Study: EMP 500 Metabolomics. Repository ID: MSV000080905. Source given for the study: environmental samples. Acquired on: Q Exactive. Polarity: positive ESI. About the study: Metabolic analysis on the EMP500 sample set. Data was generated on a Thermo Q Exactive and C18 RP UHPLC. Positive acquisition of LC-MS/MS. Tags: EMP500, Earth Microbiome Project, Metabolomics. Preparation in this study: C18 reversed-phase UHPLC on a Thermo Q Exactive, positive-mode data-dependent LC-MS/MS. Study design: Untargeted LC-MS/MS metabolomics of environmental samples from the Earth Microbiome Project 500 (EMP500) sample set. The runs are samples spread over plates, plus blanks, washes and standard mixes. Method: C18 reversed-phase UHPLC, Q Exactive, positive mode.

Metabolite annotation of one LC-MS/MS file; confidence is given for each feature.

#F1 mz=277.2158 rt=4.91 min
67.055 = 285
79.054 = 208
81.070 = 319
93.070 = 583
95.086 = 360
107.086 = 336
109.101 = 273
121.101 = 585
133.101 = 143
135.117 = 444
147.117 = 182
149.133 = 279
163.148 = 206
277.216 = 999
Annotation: Ion formula C18H29O2+; adduct and structure open.
Assigned peaks: 277.216 = C18H29O2+ (precursor); 163.148 = C12H19+; 149.133 = C11H17+; 147.117 = C11H15+; 135.117 = C10H15+; 133.101 = C10H13+; 121.101 = C9H13+; 109.101 = C8H13+; 107.086 = C8H11+; 95.086 = C7H11+; 93.070 = C7H9+; 81.070 = C6H9+; 79.054 = C6H7+; 67.055 = C5H7+

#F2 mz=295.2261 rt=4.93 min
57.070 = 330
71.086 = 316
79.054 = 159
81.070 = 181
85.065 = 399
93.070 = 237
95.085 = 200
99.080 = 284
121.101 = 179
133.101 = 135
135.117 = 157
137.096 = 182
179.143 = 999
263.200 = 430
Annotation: Ion formula C18H31O3+; adduct and structure open.
Assigned peaks: 263.200 = C17H27O2+; 179.143 = C12H19O+; 137.096 = C9H13O+; 135.117 = C10H15+; 133.101 = C10H13+; 121.101 = C9H13+; 99.080 = C6H11O+; 95.085 = C7H11+; 93.070 = C7H9+; 85.065 = C5H9O+; 81.070 = C6H9+; 79.054 = C6H7+; 71.086 = C5H11+; 57.070 = C4H9+

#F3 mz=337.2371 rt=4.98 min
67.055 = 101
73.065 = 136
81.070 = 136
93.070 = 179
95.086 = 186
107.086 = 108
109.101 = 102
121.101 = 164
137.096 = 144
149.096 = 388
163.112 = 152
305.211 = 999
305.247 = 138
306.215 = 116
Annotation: Likely formula C20H32O4 ([M+H]+, ion C20H33O4+).
Assigned peaks: 305.211 = C19H29O3+; 163.112 = C11H15O+; 149.096 = C10H13O+; 137.096 = C9H13O+; 121.101 = C9H13+; 109.101 = C8H13+; 107.086 = C8H11+; 95.086 = C7H11+; 93.070 = C7H9+; 81.070 = C6H9+; 73.065 = C4H9O+; 67.055 = C5H7+

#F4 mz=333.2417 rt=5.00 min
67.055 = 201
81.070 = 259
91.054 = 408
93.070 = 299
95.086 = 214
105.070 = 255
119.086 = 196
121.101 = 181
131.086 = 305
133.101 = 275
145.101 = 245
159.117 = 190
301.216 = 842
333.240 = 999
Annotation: Ion formula C21H33O3+; adduct and structure open.
Assigned peaks: 333.240 = C21H33O3+ (precursor); 301.216 = C20H29O2+; 159.117 = C12H15+; 145.101 = C11H13+; 133.101 = C10H13+; 131.086 = C10H11+; 121.101 = C9H13+; 119.086 = C9H11+; 105.070 = C8H9+; 95.086 = C7H11+; 93.070 = C7H9+; 91.054 = C7H7+; 81.070 = C6H9+; 67.055 = C5H7+

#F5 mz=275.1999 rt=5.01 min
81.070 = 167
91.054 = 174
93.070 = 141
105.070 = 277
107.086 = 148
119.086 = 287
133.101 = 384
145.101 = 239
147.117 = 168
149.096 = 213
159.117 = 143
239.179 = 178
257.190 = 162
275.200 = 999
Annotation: Ion formula C18H27O2+; adduct and structure open. Class: Fatty Acyls.
Assigned peaks: 275.200 = C18H27O2+ (precursor); 257.190 = C18H25O+; 239.179 = C18H23+; 159.117 = C12H15+; 149.096 = C10H13O+; 147.117 = C11H15+; 145.101 = C11H13+; 133.101 = C10H13+; 119.086 = C9H11+; 107.086 = C8H11+; 105.070 = C8H9+; 93.070 = C7H9+; 91.054 = C7H7+; 81.070 = C6H9+

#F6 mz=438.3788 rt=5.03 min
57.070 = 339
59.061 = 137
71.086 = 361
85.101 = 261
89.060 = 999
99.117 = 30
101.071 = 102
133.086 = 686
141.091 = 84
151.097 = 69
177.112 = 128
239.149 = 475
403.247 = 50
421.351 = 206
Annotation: Likely formula C23H48O6 ([M+NH4]+, ion C23H52NO6+). Class: Organooxygen compounds.
Chance of each structure for C23H48O6 [M+NH4]+: 2-[2-[2-[2-(2-tridecoxyethoxy)ethoxy]ethoxy]ethoxy]ethanol, CCCCCCCCCCCCCOCCOCCOCCOCCOCCO 0.30; not listed 0.70
Assigned peaks: 421.351 = C23H49O6+; 239.149 = C10H23O6+; 151.097 = C6H15O4+; 141.091 = C8H13O2+; 85.101 = C6H13+; 71.086 = C5H11+; 57.070 = C4H9+

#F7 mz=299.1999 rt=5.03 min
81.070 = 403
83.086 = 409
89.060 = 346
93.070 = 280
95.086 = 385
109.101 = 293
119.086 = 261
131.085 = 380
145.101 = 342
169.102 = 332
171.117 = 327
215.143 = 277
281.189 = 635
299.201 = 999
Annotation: Ion formula C20H27O2+; adduct and structure open.
Chance of each structure for C20H28O3 [M+H-H2O]+: 15-deoxy-PGJ2, CCCCCC=CC=C1C(=O)C=CC1CC=CCCCC(=O)O 0.16; not listed 0.84
Assigned peaks: 299.201 = C20H27O2+ (precursor); 281.189 = C20H25O+; 215.143 = C15H19O+; 171.117 = C13H15+; 169.102 = C13H13+; 145.101 = C11H13+; 131.085 = C10H11+; 119.086 = C9H11+; 109.101 = C8H13+; 95.086 = C7H11+; 93.070 = C7H9+; 83.086 = C6H11+; 81.070 = C6H9+

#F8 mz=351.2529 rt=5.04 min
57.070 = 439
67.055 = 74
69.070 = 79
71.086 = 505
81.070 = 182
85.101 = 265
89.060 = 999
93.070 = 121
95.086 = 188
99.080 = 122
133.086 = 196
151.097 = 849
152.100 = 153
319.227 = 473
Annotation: Ion formula C21H35O4+; adduct and structure open.
Assigned peaks: 319.227 = C20H31O3+; 151.097 = C6H15O4+; 99.080 = C6H11O+; 95.086 = C7H11+; 93.070 = C7H9+; 85.101 = C6H13+; 81.070 = C6H9+; 71.086 = C5H11+; 69.070 = C5H9+; 67.055 = C5H7+; 57.070 = C4H9+

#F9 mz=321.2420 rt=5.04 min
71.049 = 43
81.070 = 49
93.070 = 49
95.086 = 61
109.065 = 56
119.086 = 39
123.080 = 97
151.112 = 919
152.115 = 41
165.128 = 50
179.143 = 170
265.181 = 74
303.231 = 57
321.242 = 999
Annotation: Ion formula C20H33O3+; adduct and structure open.
Assigned peaks: 321.242 = C20H33O3+ (precursor); 303.231 = C20H31O2+; 265.181 = C16H25O3+; 179.143 = C12H19O+; 165.128 = C11H17O+; 151.112 = C10H15O+; 123.080 = C8H11O+; 119.086 = C9H11+; 109.065 = C7H9O+; 95.086 = C7H11+; 93.070 = C7H9+; 81.070 = C6H9+; 71.049 = C4H7O+

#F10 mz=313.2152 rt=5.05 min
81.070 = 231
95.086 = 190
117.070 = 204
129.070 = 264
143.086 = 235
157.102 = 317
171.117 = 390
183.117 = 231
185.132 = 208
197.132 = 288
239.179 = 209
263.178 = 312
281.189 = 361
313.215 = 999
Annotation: Ion formula C21H29O2+; adduct and structure open.
Assigned peaks: 313.215 = C21H29O2+ (precursor); 281.189 = C20H25O+; 263.178 = C20H23+; 239.179 = C18H23+; 197.132 = C15H17+; 185.132 = C14H17+; 183.117 = C14H15+; 171.117 = C13H15+; 157.102 = C12H13+; 143.086 = C11H11+; 129.070 = C10H9+; 117.070 = C9H9+; 95.086 = C7H11+; 81.070 = C6H9+

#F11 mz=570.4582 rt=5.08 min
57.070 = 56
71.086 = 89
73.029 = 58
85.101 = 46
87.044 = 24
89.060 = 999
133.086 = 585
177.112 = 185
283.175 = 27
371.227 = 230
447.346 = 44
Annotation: Likely formula C29H60O9 ([M+NH4]+, ion C29H64NO9+). Class: Organooxygen compounds.
Chance of each structure for C29H60O9 [M+NH4]+: CCCCCCCCCCCC(C)OCCOCCOCCOCCOCCOCCOCCOCCO 0.26; CCCCCCCCCCCCCOCCOCCOCCOCCOCCOCCOCCOCCO 0.14; CCCCCCCCCCC(CC)OCCOCCOCCOCCOCCOCCOCCOCCO (in silico) 0.04; CCCCCCC(CCCCCC)OCCOCCOCCOCCOCCOCCOCCOCCO (in silico) 0.03; not listed 0.53
Assigned peaks: 371.227 = C16H35O9+; 177.112 = C8H17O4+; 133.086 = C6H13O3+; 89.060 = C4H9O2+; 85.101 = C6H13+; 73.029 = C3H5O2+; 71.086 = C5H11+; 57.070 = C4H9+

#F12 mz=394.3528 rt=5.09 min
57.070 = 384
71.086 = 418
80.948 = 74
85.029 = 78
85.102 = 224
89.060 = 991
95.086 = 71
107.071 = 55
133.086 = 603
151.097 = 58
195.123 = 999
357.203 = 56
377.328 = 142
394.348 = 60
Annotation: Likely formula C21H44O5 ([M+NH4]+, ion C21H48NO5+). Class: Organooxygen compounds.
Chance of each structure for C21H44O5 [M+NH4]+: 2-[2-[2-(2-tridecoxyethoxy)ethoxy]ethoxy]ethanol, CCCCCCCCCCCCCOCCOCCOCCOCCO 0.30; 2-[2-[2-[2-(11-methyldodecoxy)ethoxy]ethoxy]ethoxy]ethanol, CC(C)CCCCCCCCCCOCCOCCOCCOCCO 0.05; not listed 0.65
Assigned peaks: 377.328 = C21H45O5+; 195.123 = C8H19O5+; 151.097 = C6H15O4+; 107.071 = C4H11O3+; 95.086 = C7H11+; 85.102 = C6H13+; 85.029 = C4H5O2+; 71.086 = C5H11+; 57.070 = C4H9+

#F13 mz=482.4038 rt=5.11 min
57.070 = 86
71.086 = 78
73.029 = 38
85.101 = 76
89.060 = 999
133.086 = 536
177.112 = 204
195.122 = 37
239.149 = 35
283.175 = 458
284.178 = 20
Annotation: Likely formula C25H52O7 ([M+NH4]+, ion C25H56NO7+). Class: Organooxygen compounds.
Chance of each structure for C25H52O7 [M+NH4]+: CCCCCCCCCCCCCOCCOCCOCCOCCOCCOCCO 0.28; CCCCCCCCCCCC(C)OCCOCCOCCOCCOCCOCCO (in silico) 0.06; not listed 0.66
Assigned peaks: 283.175 = C12H27O7+; 85.101 = C6H13+; 71.086 = C5H11+; 57.070 = C4H9+

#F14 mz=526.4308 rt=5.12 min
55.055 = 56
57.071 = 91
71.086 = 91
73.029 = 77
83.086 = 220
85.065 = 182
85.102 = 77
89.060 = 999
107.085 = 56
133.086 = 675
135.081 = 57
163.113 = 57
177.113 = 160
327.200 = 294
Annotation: Likely formula C27H56O8 ([M+NH4]+, ion C27H60NO8+).
Chance of each structure for C27H56O8 [M+NH4]+: CCCCCCCCCCCCCOCCOCCOCCOCCOCCOCCOCCO 0.19; CCCCCCCCCCCC(C)OCCOCCOCCOCCOCCOCCOCCO (in silico) 0.10; not listed 0.71
Assigned peaks: 327.200 = C14H31O8+; 163.113 = C11H15O+; 135.081 = C9H11O+; 107.085 = C8H11+; 85.102 = C6H13+; 85.065 = C5H9O+; 83.086 = C6H11+; 73.029 = C3H5O2+; 71.086 = C5H11+; 57.071 = C4H9+; 55.055 = C4H7+

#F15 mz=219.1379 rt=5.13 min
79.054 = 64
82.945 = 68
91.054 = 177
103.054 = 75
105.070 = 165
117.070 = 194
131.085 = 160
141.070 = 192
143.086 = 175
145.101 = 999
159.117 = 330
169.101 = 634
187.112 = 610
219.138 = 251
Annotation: Ion formula C14H19O2+; adduct and structure open.
Assigned peaks: 219.138 = C14H19O2+ (precursor); 187.112 = C13H15O+; 169.101 = C13H13+; 159.117 = C12H15+; 145.101 = C11H13+; 143.086 = C11H11+; 141.070 = C11H9+; 131.085 = C10H11+; 117.070 = C9H9+; 105.070 = C8H9+; 103.054 = C8H7+; 91.054 = C7H7+; 79.054 = C6H7+

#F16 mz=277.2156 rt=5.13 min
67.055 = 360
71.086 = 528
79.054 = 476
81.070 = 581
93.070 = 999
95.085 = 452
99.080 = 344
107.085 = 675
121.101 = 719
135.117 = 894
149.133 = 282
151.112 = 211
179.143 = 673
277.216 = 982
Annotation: Ion formula C18H29O2+; adduct and structure open.
Assigned peaks: 277.216 = C18H29O2+ (precursor); 179.143 = C12H19O+; 151.112 = C10H15O+; 149.133 = C11H17+; 135.117 = C10H15+; 121.101 = C9H13+; 107.085 = C8H11+; 99.080 = C6H11O+; 95.085 = C7H11+; 93.070 = C7H9+; 81.070 = C6H9+; 79.054 = C6H7+; 71.086 = C5H11+; 67.055 = C5H7+

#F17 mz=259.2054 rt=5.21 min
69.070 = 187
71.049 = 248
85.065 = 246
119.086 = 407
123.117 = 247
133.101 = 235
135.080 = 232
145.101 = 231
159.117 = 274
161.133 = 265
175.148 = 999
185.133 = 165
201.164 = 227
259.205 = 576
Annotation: Ion formula C18H27O+; adduct and structure open. Class: Prenol lipids.
Assigned peaks: 259.205 = C18H27O+ (precursor); 201.164 = C15H21+; 185.133 = C14H17+; 175.148 = C13H19+; 161.133 = C12H17+; 159.117 = C12H15+; 145.101 = C11H13+; 135.080 = C9H11O+; 133.101 = C10H13+; 123.117 = C9H15+; 119.086 = C9H11+; 85.065 = C5H9O+; 71.049 = C4H7O+; 69.070 = C5H9+

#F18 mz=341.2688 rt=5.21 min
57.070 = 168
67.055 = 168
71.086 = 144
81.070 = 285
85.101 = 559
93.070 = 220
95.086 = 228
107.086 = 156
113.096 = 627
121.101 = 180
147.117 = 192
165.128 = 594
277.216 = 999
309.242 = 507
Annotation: Likely formula C20H36O4 ([M+H]+, ion C20H37O4+).
Assigned peaks: 309.242 = C19H33O3+; 277.216 = C18H29O2+; 165.128 = C11H17O+; 147.117 = C11H15+; 121.101 = C9H13+; 113.096 = C7H13O+; 107.086 = C8H11+; 95.086 = C7H11+; 93.070 = C7H9+; 85.101 = C6H13+; 81.070 = C6H9+; 71.086 = C5H11+; 67.055 = C5H7+; 57.070 = C4H9+

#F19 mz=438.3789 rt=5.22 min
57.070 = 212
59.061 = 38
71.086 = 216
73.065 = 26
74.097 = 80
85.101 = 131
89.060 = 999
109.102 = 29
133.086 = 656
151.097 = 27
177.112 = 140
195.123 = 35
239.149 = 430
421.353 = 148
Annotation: Likely formula C23H48O6 ([M+NH4]+, ion C23H52NO6+). Class: Organooxygen compounds.
Chance of each structure for C23H48O6 [M+NH4]+: 2-[2-[2-[2-(2-tridecoxyethoxy)ethoxy]ethoxy]ethoxy]ethanol, CCCCCCCCCCCCCOCCOCCOCCOCCOCCO 0.30; CCCCCCCCCCCC(C)OCCOCCOCCOCCOCCO (in silico) 0.07; not listed 0.63
Assigned peaks: 421.353 = C23H49O6+; 239.149 = C10H23O6+; 85.101 = C6H13+; 71.086 = C5H11+; 57.070 = C4H9+

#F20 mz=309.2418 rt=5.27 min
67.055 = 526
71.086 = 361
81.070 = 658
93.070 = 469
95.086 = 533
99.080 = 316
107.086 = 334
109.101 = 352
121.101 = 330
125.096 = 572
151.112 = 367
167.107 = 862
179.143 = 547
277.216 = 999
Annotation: Ion formula C19H33O3+; adduct and structure open.
Assigned peaks: 277.216 = C18H29O2+; 179.143 = C12H19O+; 167.107 = C10H15O2+; 151.112 = C10H15O+; 125.096 = C8H13O+; 121.101 = C9H13+; 109.101 = C8H13+; 107.086 = C8H11+; 99.080 = C6H11O+; 95.086 = C7H11+; 93.070 = C7H9+; 81.070 = C6H9+; 71.086 = C5H11+; 67.055 = C5H7+

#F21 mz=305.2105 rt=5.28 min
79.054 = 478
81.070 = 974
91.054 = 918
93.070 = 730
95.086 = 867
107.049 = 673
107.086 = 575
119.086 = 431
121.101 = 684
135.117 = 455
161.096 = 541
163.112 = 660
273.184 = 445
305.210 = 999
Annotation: Ion formula C19H29O3+; adduct and structure open.
Assigned peaks: 305.210 = C19H29O3+ (precursor); 273.184 = C18H25O2+; 163.112 = C11H15O+; 161.096 = C11H13O+; 135.117 = C10H15+; 121.101 = C9H13+; 119.086 = C9H11+; 107.086 = C8H11+; 107.049 = C7H7O+; 95.086 = C7H11+; 93.070 = C7H9+; 91.054 = C7H7+; 81.070 = C6H9+; 79.054 = C6H7+

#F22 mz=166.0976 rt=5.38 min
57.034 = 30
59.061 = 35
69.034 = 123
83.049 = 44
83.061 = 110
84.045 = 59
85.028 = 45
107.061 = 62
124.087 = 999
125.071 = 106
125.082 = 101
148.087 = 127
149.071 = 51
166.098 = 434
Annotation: Likely formula C8H11N3O ([M+H]+, ion C8H12N3O+).
Chance of each structure for C8H11N3O [M+H]+: N-(2,5-dimethylpyrimidin-4-yl)acetamide, CC(=O)Nc1nc(C)ncc1C (in silico) 0.09; CC(=O)Nc1cnc(C)nc1C (in silico) 0.04; CC(=O)Nc1nc(C)cnc1C (in silico) 0.04; not listed 0.83
Assigned peaks: 166.098 = C8H12N3O+ (precursor); 149.071 = C8H9N2O+; 148.087 = C8H10N3+; 125.071 = C6H9N2O+; 124.087 = C6H10N3+; 107.061 = C6H7N2+; 84.045 = C4H6NO+; 83.061 = C4H7N2+; 83.049 = C5H7O+; 69.034 = C4H5O+

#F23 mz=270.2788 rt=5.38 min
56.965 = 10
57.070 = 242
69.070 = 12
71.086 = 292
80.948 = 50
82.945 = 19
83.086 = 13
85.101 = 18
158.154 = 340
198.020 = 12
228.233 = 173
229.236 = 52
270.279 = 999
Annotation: Likely formula C17H35NO ([M+H]+, ion C17H36NO+).
Assigned peaks: 270.279 = C17H36NO+ (precursor); 228.233 = C14H30NO+; 158.154 = C9H20NO+; 85.101 = C6H13+; 71.086 = C5H11+; 57.070 = C4H9+

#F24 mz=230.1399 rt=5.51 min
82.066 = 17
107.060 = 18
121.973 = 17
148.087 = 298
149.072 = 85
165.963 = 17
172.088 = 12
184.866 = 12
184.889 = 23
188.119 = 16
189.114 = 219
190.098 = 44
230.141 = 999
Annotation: Ion formula C12H16N5+; adduct and structure open.
Assigned peaks: 230.141 = C12H16N5+ (precursor); 189.114 = C10H13N4+; 188.119 = C11H14N3+; 172.088 = C10H10N3+; 148.087 = C8H10N3+; 107.060 = C6H7N2+; 82.066 = C5H8N+

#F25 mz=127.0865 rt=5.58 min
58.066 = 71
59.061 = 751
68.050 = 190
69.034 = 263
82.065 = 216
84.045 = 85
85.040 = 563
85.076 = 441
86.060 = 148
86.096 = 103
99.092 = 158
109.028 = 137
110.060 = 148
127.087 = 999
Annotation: Ion formula C6H11N2O+; adduct and structure open.
Assigned peaks: 127.087 = C6H11N2O+ (precursor); 110.060 = C6H8NO+; 99.092 = C5H11N2+; 86.060 = C4H8NO+; 85.076 = C4H9N2+; 85.040 = C3H5N2O+; 84.045 = C4H6NO+; 82.065 = C5H8N+; 69.034 = C4H5O+; 68.050 = C4H6N+; 59.061 = C2H7N2+; 58.066 = C3H8N+

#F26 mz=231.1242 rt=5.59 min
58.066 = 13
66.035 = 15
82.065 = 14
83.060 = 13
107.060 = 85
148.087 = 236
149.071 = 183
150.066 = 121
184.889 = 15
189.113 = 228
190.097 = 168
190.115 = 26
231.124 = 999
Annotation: Ion formula C12H15N4O+; adduct and structure open.
Assigned peaks: 231.124 = C12H15N4O+ (precursor); 190.097 = C10H12N3O+; 189.113 = C10H13N4+; 150.066 = C7H8N3O+; 149.071 = C8H9N2O+; 148.087 = C8H10N3+; 107.060 = C6H7N2+; 83.060 = C4H7N2+; 82.065 = C5H8N+; 66.035 = C4H4N+; 58.066 = C3H8N+

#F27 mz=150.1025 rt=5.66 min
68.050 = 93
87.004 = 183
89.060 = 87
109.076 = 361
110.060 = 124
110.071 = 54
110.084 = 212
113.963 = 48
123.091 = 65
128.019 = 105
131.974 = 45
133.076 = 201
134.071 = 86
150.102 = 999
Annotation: Ion formula C8H12N3+; adduct and structure open.
Assigned peaks: 150.102 = C8H12N3+ (precursor); 134.071 = C7H8N3+; 133.076 = C8H9N2+; 123.091 = C7H11N2+; 110.071 = C5H8N3+; 109.076 = C6H9N2+; 68.050 = C4H6N+

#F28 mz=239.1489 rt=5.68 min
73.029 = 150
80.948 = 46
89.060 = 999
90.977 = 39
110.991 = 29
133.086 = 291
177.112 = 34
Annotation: Best structure, with high confidence: pentaethylene glycol, OCCOCCOCCOCCOCCO (C10H22O6, [M+H]+). Class: Organooxygen compounds.
Chance of each structure for C10H22O6 [M+H]+: pentaethylene glycol, OCCOCCOCCOCCOCCO 0.91; not listed 0.09
Assigned peaks: 133.086 = C6H13O3+ from *CCOCCOCCO; 89.060 = C4H9O2+ from *CCOCCO; 73.029 = C3H5O2+

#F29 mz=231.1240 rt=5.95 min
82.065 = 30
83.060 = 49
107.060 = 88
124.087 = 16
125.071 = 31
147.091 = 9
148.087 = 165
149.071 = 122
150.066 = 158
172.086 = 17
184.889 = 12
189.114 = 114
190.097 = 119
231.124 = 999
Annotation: Ion formula C12H15N4O+; adduct and structure open.
Assigned peaks: 231.124 = C12H15N4O+ (precursor); 190.097 = C10H12N3O+; 189.114 = C10H13N4+; 172.086 = C10H10N3+; 150.066 = C7H8N3O+; 149.071 = C8H9N2O+; 148.087 = C8H10N3+; 147.091 = C9H11N2+; 125.071 = C6H9N2O+; 124.087 = C6H10N3+; 107.060 = C6H7N2+; 83.060 = C4H7N2+; 82.065 = C5H8N+

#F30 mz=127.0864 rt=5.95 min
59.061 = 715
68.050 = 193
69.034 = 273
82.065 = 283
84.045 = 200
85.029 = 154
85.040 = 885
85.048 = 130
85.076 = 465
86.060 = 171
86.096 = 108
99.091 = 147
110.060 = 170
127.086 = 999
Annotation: Ion formula C6H11N2O+; adduct and structure open.
Assigned peaks: 127.086 = C6H11N2O+ (precursor); 110.060 = C6H8NO+; 99.091 = C5H11N2+; 86.060 = C4H8NO+; 85.076 = C4H9N2+; 85.040 = C3H5N2O+; 84.045 = C4H6NO+; 82.065 = C5H8N+; 69.034 = C4H5O+; 68.050 = C4H6N+; 59.061 = C2H7N2+

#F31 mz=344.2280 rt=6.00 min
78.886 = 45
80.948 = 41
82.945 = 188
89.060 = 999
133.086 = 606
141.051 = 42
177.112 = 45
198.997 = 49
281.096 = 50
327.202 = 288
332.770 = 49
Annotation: Best structure, with high confidence: heptaethylene glycol, OCCOCCOCCOCCOCCOCCOCCO (C14H30O8, [M+NH4]+). Class: Organooxygen compounds.
Chance of each structure for C14H30O8 [M+NH4]+: heptaethylene glycol, OCCOCCOCCOCCOCCOCCOCCO 0.93; not listed 0.07
Assigned peaks: 327.202 = C14H31O8+; 177.112 = C8H17O4+ from *CCOCCOCCOCCO; 133.086 = C6H13O3+ from *CCOCCOCCO; 89.060 = C4H9O2+ from *CCOCCO

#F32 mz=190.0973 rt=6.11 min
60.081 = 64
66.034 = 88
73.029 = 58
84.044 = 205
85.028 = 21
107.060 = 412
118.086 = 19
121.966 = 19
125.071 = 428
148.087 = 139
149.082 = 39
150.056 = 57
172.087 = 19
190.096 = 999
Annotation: Ion formula C10H12N3O+; adduct and structure open.
Assigned peaks: 190.096 = C10H12N3O+ (precursor); 172.087 = C10H10N3+; 148.087 = C8H10N3+; 125.071 = C6H9N2O+; 107.060 = C6H7N2+; 84.044 = C4H6NO+; 66.034 = C4H4N+

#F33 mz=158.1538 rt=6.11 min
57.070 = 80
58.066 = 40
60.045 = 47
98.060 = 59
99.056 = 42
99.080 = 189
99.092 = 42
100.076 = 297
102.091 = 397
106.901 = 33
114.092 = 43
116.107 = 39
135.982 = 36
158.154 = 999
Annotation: Likely formula C9H19NO ([M+H]+, ion C9H20NO+).
Chance of each structure for C9H19NO [M+H]+: N,N-dibutylformamide, CCCCN(C=O)CCCC 0.08; N-heptylacetamide, CCCCCCCNC(C)=O 0.05; 3-methyl-N-propylpentanamide, CCCNC(=O)CC(C)CC 0.05; not listed 0.82
Assigned peaks: 158.154 = C9H20NO+ (precursor); 116.107 = C6H14NO+; 114.092 = C6H12NO+; 102.091 = C5H12NO+; 100.076 = C5H10NO+; 99.080 = C6H11O+; 60.045 = C2H6NO+; 58.066 = C3H8N+; 57.070 = C4H9+
